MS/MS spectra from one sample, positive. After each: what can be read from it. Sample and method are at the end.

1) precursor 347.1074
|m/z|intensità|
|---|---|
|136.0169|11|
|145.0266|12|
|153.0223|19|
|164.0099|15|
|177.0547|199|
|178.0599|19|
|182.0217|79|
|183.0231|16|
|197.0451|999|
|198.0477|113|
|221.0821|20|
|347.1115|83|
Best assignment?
Assigned ions: 197.0451 C9H9O5+, 177.0547 C10H9O3+. C18H19O7+; most likely C18H18O7 as [M+H]+. No structure assigned. Class: Flavonoids. RT = 11.0 min.
Ranked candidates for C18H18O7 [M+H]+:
- COc1cc(C2CC(=O)c3c(cc(OC)c(OC)c3O)O2)ccc1O (in silico) 0.13
- 3',5-Dihydroxy-4',6,7-trimethoxyflavanone, COc1ccc(C2CC(=O)c3c(cc(OC)c(OC)c3O)O2)cc1O 0.07
- Agestricin D, COc1cc(C2CC(=O)c3c(cc(OC)c(O)c3OC)O2)ccc1O 0.05
- not listed 0.75

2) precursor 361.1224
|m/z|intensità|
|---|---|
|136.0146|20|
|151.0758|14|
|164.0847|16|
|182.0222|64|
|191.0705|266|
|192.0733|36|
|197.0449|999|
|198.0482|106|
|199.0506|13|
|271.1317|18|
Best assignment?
Main product ions: 197.0449 C9H9O5+, 191.0705 C11H11O3+. C19H21O7+; most likely C19H20O7 as [M+H]+. No structure assigned. RT = 12.2 min.
Ranked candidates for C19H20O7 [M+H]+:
- COc1ccc(C2CC(=O)c3c(cc(OC)c(OC)c3O)O2)cc1OC 0.15
- COc1ccc(C2CC(=O)c3c(cc(OC)c(O)c3OC)O2)cc1OC 0.04
- not listed 0.81

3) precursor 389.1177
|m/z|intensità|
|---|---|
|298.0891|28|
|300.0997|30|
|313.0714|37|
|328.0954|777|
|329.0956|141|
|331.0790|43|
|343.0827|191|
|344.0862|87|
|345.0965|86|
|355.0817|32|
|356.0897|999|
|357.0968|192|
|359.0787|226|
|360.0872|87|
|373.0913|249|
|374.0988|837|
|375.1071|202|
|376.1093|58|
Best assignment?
Fragments: 375.1071 C19H19O8+, 373.0913 C19H17O8+, 359.0787 C18H15O8+, 357.0968 C19H17O7+, 345.0965 C18H17O7+, 343.0827 C18H15O7+. [M+H]+ of C20H20O8: Artemetin, COc1ccc(-c2oc3cc(OC)c(OC)c(O)c3c(=O)c2OC)cc1OC, or an isomer much like it. Class: Flavonoids. RT = 13.2 min.
Ranked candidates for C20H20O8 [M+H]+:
- Artemetin, COc1ccc(-c2oc3cc(OC)c(OC)c(O)c3c(=O)c2OC)cc1OC 0.20
- not listed 0.80

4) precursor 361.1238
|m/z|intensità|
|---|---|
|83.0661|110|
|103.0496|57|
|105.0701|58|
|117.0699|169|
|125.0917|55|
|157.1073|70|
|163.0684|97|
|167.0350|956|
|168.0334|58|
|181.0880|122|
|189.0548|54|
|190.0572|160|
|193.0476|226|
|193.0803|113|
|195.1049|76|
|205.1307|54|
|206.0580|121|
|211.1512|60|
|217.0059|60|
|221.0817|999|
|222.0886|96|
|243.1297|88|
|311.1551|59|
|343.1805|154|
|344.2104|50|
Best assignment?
Fragments: 221.0817 C12H13O4+, 167.0350 C8H7O4+. C19H21O7+; most likely C19H20O7 as [M+H]+. No structure assigned. RT = 13.5 min.
Ranked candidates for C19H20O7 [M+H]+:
- COc1cc(O)c2c(c1)OC(c1cc(OC)c(OC)c(OC)c1)CC2=O 0.31
- not listed 0.69

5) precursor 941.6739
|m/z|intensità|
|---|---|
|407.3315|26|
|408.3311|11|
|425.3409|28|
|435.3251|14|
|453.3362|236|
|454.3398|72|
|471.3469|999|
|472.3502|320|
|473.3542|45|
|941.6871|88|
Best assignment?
Peaks explained: 471.3469 C30H47O4+, 453.3362 C30H45O3+. The ion is C60H93O8+. RT = 19.7 min.
Ranked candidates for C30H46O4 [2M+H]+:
- enoxolone, CC1(C(=O)O)CCC2(C)CCC3(C)C(=CC(=O)C4C5(C)CCC(O)C(C)(C)C5CCC43C)C2C1 0.30
- Camaldulenic acid, CC1(C)CCC2(C(=O)O)CCC3(C)C(=C2C1)C=CC1C2(C)CC(O)C(O)C(C)(C)C2CCC13C 0.06
- Virgatic acid, CC1(C)CCC2(C(=O)O)CCC3(C)C(=CCC4C5(C)C(=O)CC(O)C(C)(C)C5CCC43C)C2C1 0.04
- not listed 0.60

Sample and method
Sample origin: Eremophila platycalyx
Instrument: micrOTOF-Q II
Preparation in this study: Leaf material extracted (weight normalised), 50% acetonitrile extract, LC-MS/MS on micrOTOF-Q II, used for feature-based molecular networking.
Run details: material: leaf extract; setting: eremean; phylogenetic clade: h11
Study: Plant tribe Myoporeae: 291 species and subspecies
